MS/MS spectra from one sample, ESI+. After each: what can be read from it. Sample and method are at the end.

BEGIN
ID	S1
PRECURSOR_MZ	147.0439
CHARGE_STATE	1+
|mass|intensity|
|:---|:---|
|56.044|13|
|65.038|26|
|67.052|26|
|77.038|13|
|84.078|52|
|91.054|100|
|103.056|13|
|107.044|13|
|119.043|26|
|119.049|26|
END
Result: Composition C9H7O2+; not identified further. May be an in-source fragment. (p = 0.99). tR 3.7 min.
Peak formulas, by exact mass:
  65.038: C5H5+ (C4H2O2 lost)
  77.038: C6H5+ (C3H2O2 lost)
  91.054: C7H7+ (C2O2 lost)
  119.049: C8H7O+ (CO lost)

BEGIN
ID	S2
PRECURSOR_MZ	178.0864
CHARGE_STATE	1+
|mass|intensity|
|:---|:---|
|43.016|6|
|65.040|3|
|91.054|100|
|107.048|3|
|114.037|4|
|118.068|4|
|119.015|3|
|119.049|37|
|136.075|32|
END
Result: Composition C10H12NO2+; not identified further. (p = 1.00). tR 3.7 min.
Peak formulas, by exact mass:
  91.054: C7H7+ (C3H5NO2 lost)
  119.049: C8H7O+ (C2H5NO lost)
  136.075: C8H10NO+ (C2H2O lost)
Candidates, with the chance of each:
  0.19 N-[(E)-2-(4-hydroxyphenyl)ethenyl]acetamide, CC(=O)NC=Cc1ccc(O)cc1 as [M+H]+
  0.03 N-acetyloctopamine, CC(=O)NCC(O)c1ccc(O)cc1 as [M+H-H2O]+
  0.78 other

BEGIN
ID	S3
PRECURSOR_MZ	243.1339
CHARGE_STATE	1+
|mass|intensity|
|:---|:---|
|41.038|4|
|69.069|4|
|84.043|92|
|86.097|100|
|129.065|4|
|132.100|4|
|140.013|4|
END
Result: Composition C11H19N2O4+; not identified further. Likely class: Carboxylic acids and derivatives. (p = 1.00). tR 3.7 min.
Peak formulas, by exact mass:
  84.043: C4H6NO+ (C7H13NO3 lost)
  86.097: C5H12N+ (C6H7NO4 lost)
  129.065: C5H9N2O2+ (C6H10O2 lost)
  132.100: C6H14NO2+ (C5H5NO2 lost)

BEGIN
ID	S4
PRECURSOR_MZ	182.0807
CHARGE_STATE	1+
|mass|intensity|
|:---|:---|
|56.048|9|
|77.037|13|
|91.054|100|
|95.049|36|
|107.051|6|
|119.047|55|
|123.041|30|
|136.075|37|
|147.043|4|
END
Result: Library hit: Tyrosine; C9H11NO3; [M+H]+; c1(CC(N)C(=O)O)ccc(O)cc1. Class: Organic acids and derivatives > Carboxylic acids and derivatives. tR 3.7 min.
Peak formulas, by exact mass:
  91.054: C7H7+ benzyl/tropylium
  95.049: C6H7O+ (C3H5NO2 lost)
  136.075: C8H10NO+ tyrosine immonium

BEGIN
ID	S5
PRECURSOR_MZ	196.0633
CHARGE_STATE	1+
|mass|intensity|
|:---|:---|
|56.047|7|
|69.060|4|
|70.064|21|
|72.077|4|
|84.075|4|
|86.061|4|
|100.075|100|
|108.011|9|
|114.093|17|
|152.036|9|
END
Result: MES, C6H13NO4S, [M+H]+, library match (level 2). SMILES O=S(=O)(O)CCN1CCOCC1. Belongs to Organoheterocyclic compounds / Oxazinanes. tR 3.7 min.
Peak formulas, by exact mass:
  70.064: C4H8N+ (C2H6O4S lost)
  86.061: C4H8NO+ (C2H6O3S lost)
  100.075: C5H10NO+ methylene-morpholinium
  108.011: C2H6NO2S+ (C4H8O2 lost)
  114.093: C6H12NO+ (H2O3S lost)
  152.036: C4H10NO3S+ (C2H4O lost)

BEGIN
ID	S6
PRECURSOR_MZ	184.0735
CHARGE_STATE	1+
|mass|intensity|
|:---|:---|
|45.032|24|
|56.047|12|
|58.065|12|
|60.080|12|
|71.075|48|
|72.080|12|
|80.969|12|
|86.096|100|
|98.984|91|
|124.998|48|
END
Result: Composition C5H15NO4P+; not identified further. (p = 1.00). tR 3.8 min.
Peak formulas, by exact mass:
  45.032: C2H5O+ (C3H10NO3P lost)
  58.065: C3H8N+ (C2H7O4P lost)
  60.080: C3H10N+ (C2H5O4P lost)
  86.096: C5H12N+ (H3PO4 lost)
  98.984: H4O4P+ (C5H11N lost)
  124.998: C2H6O4P+ (C3H9N lost)

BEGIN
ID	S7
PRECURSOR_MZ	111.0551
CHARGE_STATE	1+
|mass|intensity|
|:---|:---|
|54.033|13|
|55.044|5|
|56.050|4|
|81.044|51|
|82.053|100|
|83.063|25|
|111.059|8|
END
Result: Ion C5H7N2O+, likely [M+H]+ of C5H6N2O; structure open. Likely class: Azoles. (p = 0.99). tR 3.8 min.
Peak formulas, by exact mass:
  54.033: C3H4N+ (C2H3NO lost)
  81.044: C4H5N2+ (CH2O lost)
Candidates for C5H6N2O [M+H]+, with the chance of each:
  0.49 Imidazole-4-acetaldehyde, O=CCc1c[nH]cn1
  0.51 other

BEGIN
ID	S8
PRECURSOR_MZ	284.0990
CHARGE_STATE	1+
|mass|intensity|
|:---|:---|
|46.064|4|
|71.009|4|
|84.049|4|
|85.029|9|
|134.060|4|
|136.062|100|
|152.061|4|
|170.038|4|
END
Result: Ion C10H14N5O5+, likely [M+H]+ of C10H13N5O5; structure open. Likely class: Purine nucleosides. (p = 0.97). tR 3.8 min.
Peak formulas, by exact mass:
  46.064: C2H8N+
  85.029: C4H5O2+ (C6H9N5O3 lost)
  134.060: C8H8NO+ (C2H6N4O4 lost)
  136.062: C5H6N5+ (C5H8O5 lost)
Candidates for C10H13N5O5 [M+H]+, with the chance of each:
  0.13 2-(6-aminopurin-9-yl)-5-(hydroxymethyl)oxolane-2,3,4-triol, Nc1ncnc2c1ncn2C1(O)OC(CO)C(O)C1O
  0.04 2-(6-aminopurin-9-yl)-5-(hydroxymethyl)oxolane-3,3,4-triol, Nc1ncnc2c1ncn2C1OC(CO)C(O)C1(O)O
  0.83 other

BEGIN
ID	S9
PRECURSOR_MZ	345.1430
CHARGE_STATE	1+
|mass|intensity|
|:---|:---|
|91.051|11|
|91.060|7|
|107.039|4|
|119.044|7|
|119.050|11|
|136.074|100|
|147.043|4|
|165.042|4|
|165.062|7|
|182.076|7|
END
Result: [M+H]+, C18H20N2O5, NC(Cc1ccc(O)cc1)C(=O)NC(Cc1ccc(O)cc1)C(=O)O, Tyr-Tyr [level 2]. Class: Organic acids and derivatives / Carboxylic acids and derivatives. tR 3.8 min.
Peak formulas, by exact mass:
  91.051: C2H7N2O2+
  119.044: C3H7N2O3+
  119.050: C8H7O+
  147.043: C9H7O2+ (C9H14N2O3 lost)

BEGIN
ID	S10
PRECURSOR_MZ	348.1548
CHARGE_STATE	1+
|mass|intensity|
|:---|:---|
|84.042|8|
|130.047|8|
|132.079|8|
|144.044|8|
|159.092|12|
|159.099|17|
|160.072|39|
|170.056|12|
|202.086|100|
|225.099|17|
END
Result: Ion C17H22N3O5+, likely [M+H]+ of C17H21N3O5; structure open. Likely class: Carboxylic acids and derivatives. (p = 0.94). tR 3.8 min.
Peak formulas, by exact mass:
  132.079: C9H10N+
  144.044: C9H6NO+
  159.092: C10H11N2+ (C7H11NO5 lost)
  160.072: C5H10N3O3+ (C12H12O2 lost)
  170.056: C6H8N3O3+ (C11H14O2 lost)
  202.086: C12H12NO2+ (C5H10N2O3 lost)

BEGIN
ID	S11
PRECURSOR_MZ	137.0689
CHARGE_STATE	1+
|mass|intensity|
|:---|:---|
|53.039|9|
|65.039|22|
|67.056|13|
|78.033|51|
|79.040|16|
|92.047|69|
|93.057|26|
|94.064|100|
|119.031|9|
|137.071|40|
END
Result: Composition C7H9N2O+; not identified further. Likely class: Pyridines and derivatives. (p = 0.92). tR 3.8 min.
Peak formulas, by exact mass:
  53.039: C4H5+ (C3H4N2O lost)
  65.039: C5H5+ (C2H4N2O lost)
  78.033: C5H4N+ (C2H5NO lost)
  94.064: C6H8N+ (HNCO lost)
  137.071: C7H9N2O+ precursor

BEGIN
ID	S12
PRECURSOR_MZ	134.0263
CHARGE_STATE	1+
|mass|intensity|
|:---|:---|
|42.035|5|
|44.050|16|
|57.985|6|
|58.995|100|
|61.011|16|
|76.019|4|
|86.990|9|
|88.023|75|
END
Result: Level 2: Thiazolidine-4-carboxylic acid | C4H7NO2S | [M+H]+ | O=C(O)C1CSCN1. Compound class: Carboxylic acids and derivatives. tR 3.8 min.
Peak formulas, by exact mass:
  42.035: C2H4N+ (C2H4O2S lost)
  44.050: C2H6N+ (C2H2O2S lost)
  58.995: C2H3S+ (C2H5NO2 lost)
  61.011: C2H5S+ (C2H3NO2 lost)
  86.990: C3H3OS+ (CH5NO lost)

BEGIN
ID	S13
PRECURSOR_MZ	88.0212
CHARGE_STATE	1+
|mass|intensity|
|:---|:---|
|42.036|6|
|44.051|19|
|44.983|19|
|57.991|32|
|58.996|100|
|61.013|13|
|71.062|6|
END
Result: Composition C3H6NS+; not identified further. May be an in-source fragment. (p = 0.97). tR 3.8 min.
Peak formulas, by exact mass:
  58.996: C2H3S+ (CH3N lost)

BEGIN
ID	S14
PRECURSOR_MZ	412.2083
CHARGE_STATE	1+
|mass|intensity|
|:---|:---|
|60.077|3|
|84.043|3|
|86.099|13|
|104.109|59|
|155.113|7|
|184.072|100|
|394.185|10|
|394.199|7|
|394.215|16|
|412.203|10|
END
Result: Ion C17H35NO8P+, likely [M+H]+ of C17H34NO8P; structure open. Likely class: Glycerophospholipids. (p = 0.93). tR 3.9 min.
Peak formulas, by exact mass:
  184.072: C5H15NO4P+
  394.199: C17H33NO7P+ (H2O lost)

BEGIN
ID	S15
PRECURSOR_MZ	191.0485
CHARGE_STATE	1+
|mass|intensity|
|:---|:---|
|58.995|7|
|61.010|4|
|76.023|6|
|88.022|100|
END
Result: Composition C6H11N2O3S+; not identified further. Likely class: Carboxylic acids and derivatives. (p = 1.00). tR 3.9 min.
Peak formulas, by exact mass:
  58.995: C2H3S+ (C4H8N2O3 lost)
  76.023: C2H6NS+ (C4H5NO3 lost)
  88.022: C3H6NS+ (C3H5NO3 lost)

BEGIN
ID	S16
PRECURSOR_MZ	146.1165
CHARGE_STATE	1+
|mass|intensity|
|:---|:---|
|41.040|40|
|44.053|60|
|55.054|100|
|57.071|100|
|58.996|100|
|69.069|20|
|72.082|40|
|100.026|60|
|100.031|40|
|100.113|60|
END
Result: Composition C7H16NO2+; not identified further. Likely class: Carboxylic acids and derivatives. (p = 1.00). tR 3.9 min.
Peak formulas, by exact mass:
  41.040: C3H5+ (C4H11NO2 lost)
  55.054: C4H7+ (C3H9NO2 lost)
  57.071: C4H9+ (C3H7NO2 lost)
  69.069: C5H9+ (C2H7NO2 lost)
  72.082: C4H10N+ (C3H6O2 lost)
  100.113: C6H14N+ (CH2O2 lost)

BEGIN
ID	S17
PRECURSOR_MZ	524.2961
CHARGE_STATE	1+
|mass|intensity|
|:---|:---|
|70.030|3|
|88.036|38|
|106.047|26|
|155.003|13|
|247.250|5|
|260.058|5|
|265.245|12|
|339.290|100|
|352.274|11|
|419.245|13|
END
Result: Lipid LPS 18:1 (C24H46NO9P, [M+H]+); chains and positions are not fixed. (p = 0.91). tR 3.9 min.
Peak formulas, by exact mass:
  339.290: C21H39O3+ (C3H8NO6P lost)
  419.245: C24H35O6+ (H12NO3P lost)

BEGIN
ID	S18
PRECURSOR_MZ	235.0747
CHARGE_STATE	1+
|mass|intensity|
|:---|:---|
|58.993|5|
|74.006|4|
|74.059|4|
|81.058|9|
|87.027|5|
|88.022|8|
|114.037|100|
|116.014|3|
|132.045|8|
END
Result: Ion C8H15N2O4S+, likely [M+H]+ of C8H14N2O4S; structure open. Likely class: Carboxylic acids and derivatives. (p = 0.95). tR 4.0 min.
Peak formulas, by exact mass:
  74.006: C2H4NS+ (C6H11NO4 lost)
  87.027: C4H7S+ (C4H8N2O4 lost)
  88.022: C3H6NS+ (C5H9NO4 lost)
  114.037: C5H8NS+ (C3H7NO4 lost)
  132.045: C8H6NO+ (H9NO3S lost)

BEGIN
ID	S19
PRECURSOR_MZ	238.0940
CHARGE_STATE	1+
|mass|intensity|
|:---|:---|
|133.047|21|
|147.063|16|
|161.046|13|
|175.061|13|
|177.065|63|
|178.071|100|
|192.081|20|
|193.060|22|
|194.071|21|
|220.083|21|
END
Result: Level 3: C9H11N5O3 | [M+H]+ | Biopterin or isomer | CC(O)C(O)c1cnc2[nH]c(N)nc(=O)c2n1. Belongs to Organoheterocyclic compounds / Pteridines and derivatives. tR 4.0 min.
Peak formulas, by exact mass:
  161.046: C7H5N4O+ (C2H7NO2 lost)
  175.061: C8H7N4O+ (CH5NO2 lost)
  178.071: C7H8N5O+ (C2H4O2 lost)
  220.083: C9H10N5O2+ (H2O lost)

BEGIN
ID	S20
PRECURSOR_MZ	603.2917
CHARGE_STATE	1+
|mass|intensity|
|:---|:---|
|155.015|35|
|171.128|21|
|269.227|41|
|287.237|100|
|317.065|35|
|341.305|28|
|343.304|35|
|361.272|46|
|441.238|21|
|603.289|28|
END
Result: Composition C27H49NaO11P+; not identified further. Another ion of the same compound would help confirm this. (p = 0.97). tR 4.0 min.
Peak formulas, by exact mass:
  269.227: C20H29+
  287.237: C20H31O+
  341.305: C21H41O3+
  441.238: C21H39NaO6P+ (C6H10O5 lost)
  603.289: C27H49NaO11P+ precursor

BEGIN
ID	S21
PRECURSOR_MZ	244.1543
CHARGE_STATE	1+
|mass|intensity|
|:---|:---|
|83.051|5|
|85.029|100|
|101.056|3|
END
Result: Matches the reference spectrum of CAR 5:1: C12H22NO4, ion [M]+. Class: acylcarnitine. tR 4.1 min.
Peak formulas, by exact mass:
  85.029: C4H5O2+ (C8H17NO2 lost)

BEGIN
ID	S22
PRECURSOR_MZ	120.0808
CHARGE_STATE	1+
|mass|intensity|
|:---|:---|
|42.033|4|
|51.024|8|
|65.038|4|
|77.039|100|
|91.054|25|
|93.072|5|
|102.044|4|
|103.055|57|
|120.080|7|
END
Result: Composition C8H10N+; not identified further. Likely class: Benzene and substituted derivatives. (p = 1.00). tR 4.1 min.
Peak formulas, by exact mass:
  77.039: C6H5+ (C2H5N lost)
  91.054: C7H7+ (CH3N lost)
  103.055: C8H7+ (NH3 lost)
  120.080: C8H10N+ precursor

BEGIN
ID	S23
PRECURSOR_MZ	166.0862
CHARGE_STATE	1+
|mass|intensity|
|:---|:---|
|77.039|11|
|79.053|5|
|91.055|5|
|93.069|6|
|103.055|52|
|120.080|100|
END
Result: Neutral formula C9H11NO2 ([M+H]+); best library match Phenylalanine, SMILES NC(Cc1ccccc1)C(=O)O. Belongs to Organic acids and derivatives > Carboxylic acids and derivatives. tR 4.1 min.
Peak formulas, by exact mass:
  77.039: C6H5+ phenyl
  79.053: C6H7+ (C3H5NO2 lost)
  91.055: C7H7+ benzyl/tropylium
  93.069: C7H9+ (C2H3NO2 lost)
  103.055: C8H7+ (CH5NO2 lost)
  120.080: C8H10N+ phenylalanine immonium

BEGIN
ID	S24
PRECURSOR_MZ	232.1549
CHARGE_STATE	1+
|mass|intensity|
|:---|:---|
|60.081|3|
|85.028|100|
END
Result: Composition C11H22NO4+; not identified further. Likely class: Fatty Acyls. (p = 1.00). tR 4.1 min.
Peak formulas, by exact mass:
  85.028: C4H5O2+ (C7H17NO2 lost)

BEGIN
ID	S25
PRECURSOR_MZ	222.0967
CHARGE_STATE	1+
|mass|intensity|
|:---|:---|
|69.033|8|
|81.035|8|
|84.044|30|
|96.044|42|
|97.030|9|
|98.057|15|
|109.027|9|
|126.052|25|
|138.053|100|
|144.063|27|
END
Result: Ion C8H16NO6+, likely [M+H]+ of C8H15NO6; structure open. Likely class: Organooxygen compounds. (p = 0.99). tR 4.1 min.
Peak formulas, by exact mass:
  69.033: C4H5O+ (C4H11NO5 lost)
  84.044: C4H6NO+ (C4H10O5 lost)
  96.044: C5H6NO+ (C3H10O5 lost)
  97.030: C5H5O2+ (C3H11NO4 lost)
  109.027: C6H5O2+ (C2H11NO4 lost)
Candidates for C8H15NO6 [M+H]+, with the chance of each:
  0.38 N-acetylglucosamine, CC(=O)NC1C(O)OC(CO)C(O)C1O
  0.11 N-Acetyl-D-Mannosamine, CC(=O)NC(C=O)C(O)C(O)C(O)CO
  0.04 CC(=O)NC(C(=O)C(O)CO)C(O)CO
  0.47 other

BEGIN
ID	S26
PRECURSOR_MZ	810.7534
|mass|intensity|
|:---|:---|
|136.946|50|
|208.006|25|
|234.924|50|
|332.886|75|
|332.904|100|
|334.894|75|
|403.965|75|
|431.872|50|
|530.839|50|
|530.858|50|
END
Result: No confident match or formula. tR 4.3 min.

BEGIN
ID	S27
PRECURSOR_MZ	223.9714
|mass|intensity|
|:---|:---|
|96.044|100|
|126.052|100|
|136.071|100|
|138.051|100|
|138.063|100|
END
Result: Unassigned. tR 4.4 min.

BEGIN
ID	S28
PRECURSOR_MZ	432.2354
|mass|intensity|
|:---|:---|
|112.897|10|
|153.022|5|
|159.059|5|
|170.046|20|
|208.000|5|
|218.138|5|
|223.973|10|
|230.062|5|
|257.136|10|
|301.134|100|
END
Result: Not annotated. tR 4.5 min.

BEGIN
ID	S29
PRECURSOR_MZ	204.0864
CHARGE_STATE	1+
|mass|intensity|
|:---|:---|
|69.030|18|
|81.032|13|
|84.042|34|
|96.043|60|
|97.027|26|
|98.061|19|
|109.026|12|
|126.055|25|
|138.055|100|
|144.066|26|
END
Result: N-acetylglucosamine, C8H15NO6, [M+H-H2O]+, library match (level 2). SMILES CC(O)=NC1C(O)OC(CO)C(O)C1O The spectrum does not separate it from N-Acetyl-D-Mannosamine (CC(O)=NC(C=O)C(O)C(O)C(O)CO). Class: Organic oxygen compounds > Organooxygen compounds. tR 4.5 min.
Peak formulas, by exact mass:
  97.027: C5H5O2+ (C3H9NO3 lost)
  98.061: C5H8NO+ (C3H6O4 lost)
  126.055: C6H8NO2+ (C2H6O3 lost)
  138.055: C7H8NO2+ (CH6O3 lost)
  144.066: C6H10NO3+ (C2H4O2 lost)

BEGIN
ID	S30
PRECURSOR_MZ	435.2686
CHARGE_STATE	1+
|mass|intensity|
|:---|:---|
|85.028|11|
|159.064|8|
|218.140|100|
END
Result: Composition C20H39N2O8+; not identified further. Likely class: Fatty Acyls. (p = 0.98). tR 4.5 min.
Peak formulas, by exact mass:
  85.028: C4H5O2+
  159.064: C7H11O4+
  218.140: C10H20NO4+

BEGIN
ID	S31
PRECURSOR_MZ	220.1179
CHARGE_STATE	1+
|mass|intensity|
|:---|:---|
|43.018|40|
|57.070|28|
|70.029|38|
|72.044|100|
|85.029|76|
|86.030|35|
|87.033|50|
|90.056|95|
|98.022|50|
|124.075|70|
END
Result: Tentative: pantothenic acid (C9H17NO5, [M+H]+), CC(C)(CO)C(O)C(=O)NCCC(=O)O, or a close isomer. Class: Organic oxygen compounds > Organooxygen compounds. tR 4.5 min.
Peak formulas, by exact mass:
  43.018: C2H3O+ (C7H15NO4 lost)
  57.070: C4H9+ (C5H9NO5 lost)
  70.029: C3H4NO+ (C6H14O4 lost)
  72.044: C3H6NO+ (C6H12O4 lost)
  90.056: C3H8NO2+ (C6H10O3 lost)
  124.075: C7H10NO+ (C2H8O4 lost)

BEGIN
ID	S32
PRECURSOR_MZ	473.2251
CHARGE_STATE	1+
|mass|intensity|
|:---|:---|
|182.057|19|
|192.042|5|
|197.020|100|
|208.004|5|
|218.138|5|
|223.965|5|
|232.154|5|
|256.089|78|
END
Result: Composition C20H38KN2O8+; not identified further. Another ion of the same compound would help confirm this. (p = 0.96). tR 4.5 min.
Peak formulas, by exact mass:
  182.057: C7H13KNO2+
  192.042: C8H11KNO2+
  218.138: C10H20NO4+
  232.154: C11H22NO4+

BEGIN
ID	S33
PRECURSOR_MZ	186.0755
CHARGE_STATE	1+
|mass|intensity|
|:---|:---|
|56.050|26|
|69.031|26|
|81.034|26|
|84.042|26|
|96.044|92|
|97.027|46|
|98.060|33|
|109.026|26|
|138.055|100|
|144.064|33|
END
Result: Composition C8H12NO4+; not identified further. (p = 1.00). tR 4.5 min.
Peak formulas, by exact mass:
  56.050: C3H6N+ (C5H6O4 lost)
  81.034: C5H5O+ (C3H7NO3 lost)
  96.044: C5H6NO+ (C3H6O3 lost)
  97.027: C5H5O2+ (C3H7NO2 lost)
  98.060: C5H8NO+ (C3H4O3 lost)
  138.055: C7H8NO2+ (CH4O2 lost)
  144.064: C6H10NO3+ (C2H2O lost)

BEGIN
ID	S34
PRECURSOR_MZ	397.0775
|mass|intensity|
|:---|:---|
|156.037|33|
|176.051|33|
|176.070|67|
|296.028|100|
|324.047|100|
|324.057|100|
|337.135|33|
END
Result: Unknown. tR 4.5 min.

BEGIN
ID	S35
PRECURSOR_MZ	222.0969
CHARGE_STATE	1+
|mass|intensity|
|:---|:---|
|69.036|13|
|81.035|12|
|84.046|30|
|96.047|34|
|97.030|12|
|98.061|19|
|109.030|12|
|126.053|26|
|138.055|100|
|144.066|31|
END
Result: Ion C8H16NO6+, likely [M+H]+ of C8H15NO6; structure open. Likely class: Organooxygen compounds. (p = 0.97). tR 4.5 min.
Peak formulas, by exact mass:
  84.046: C4H6NO+ (C4H10O5 lost)
  97.030: C5H5O2+ (C3H11NO4 lost)
  98.061: C5H8NO+ (C3H8O5 lost)
  138.055: C7H8NO2+ (CH8O4 lost)
  144.066: C6H10NO3+ (C2H6O3 lost)
Candidates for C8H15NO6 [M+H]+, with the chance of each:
  0.37 N-acetylglucosamine, CC(=O)NC1C(O)OC(CO)C(O)C1O
  0.11 N-Acetyl-D-Mannosamine, CC(=O)NC(C=O)C(O)C(O)C(O)CO
  0.04 CC(=O)NC(C(=O)C(O)CO)C(O)CO
  0.48 other

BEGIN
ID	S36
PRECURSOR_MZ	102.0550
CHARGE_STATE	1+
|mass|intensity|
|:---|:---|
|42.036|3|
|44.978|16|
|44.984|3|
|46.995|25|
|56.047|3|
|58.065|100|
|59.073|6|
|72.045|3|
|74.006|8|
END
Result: Composition C4H8NO2+; not identified further. Another ion of the same compound would help confirm this. (p = 0.92). tR 4.6 min.
Peak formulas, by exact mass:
  58.065: C3H8N+ (CO2 lost)

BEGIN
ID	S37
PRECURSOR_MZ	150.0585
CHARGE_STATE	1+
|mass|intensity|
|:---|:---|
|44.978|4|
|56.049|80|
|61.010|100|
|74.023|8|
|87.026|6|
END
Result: Methionine, C5H11NO2S, [M+H]+, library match (level 2). SMILES CSCCC(N)C(=O)O. (Carboxylic acids and derivatives). tR 4.6 min.
Peak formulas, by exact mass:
  44.978: CHS+ (C4H11NO2 lost)
  56.049: C3H6N+ (C2H6O2S lost)
  61.010: C2H5S+ (C3H7NO2 lost)
  74.023: C2H4NO2+ (C3H8S lost)
  87.026: C4H7S+ (CH5NO2 lost)

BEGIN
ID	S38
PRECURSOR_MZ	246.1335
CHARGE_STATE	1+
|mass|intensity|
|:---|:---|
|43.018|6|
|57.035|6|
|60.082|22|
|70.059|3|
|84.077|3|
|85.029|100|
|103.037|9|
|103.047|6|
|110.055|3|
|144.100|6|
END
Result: acylcarnitine; CAR 4:1;O; C11H19NO5; [M+H]+. tR 4.6 min.
Peak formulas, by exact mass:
  43.018: C2H3O+
  57.035: C3H5O+ (C8H15NO4 lost)
  60.082: C3H10N+ (C8H10O5 lost)
  85.029: C4H5O2+ (C7H15NO3 lost)

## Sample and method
Organism or sample type: Homo sapiens
Instrument: ABI Sciex 6600 TripleTOF
Genotype: wild type
Strain: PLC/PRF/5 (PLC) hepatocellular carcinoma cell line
Material: Cultured cells
Sample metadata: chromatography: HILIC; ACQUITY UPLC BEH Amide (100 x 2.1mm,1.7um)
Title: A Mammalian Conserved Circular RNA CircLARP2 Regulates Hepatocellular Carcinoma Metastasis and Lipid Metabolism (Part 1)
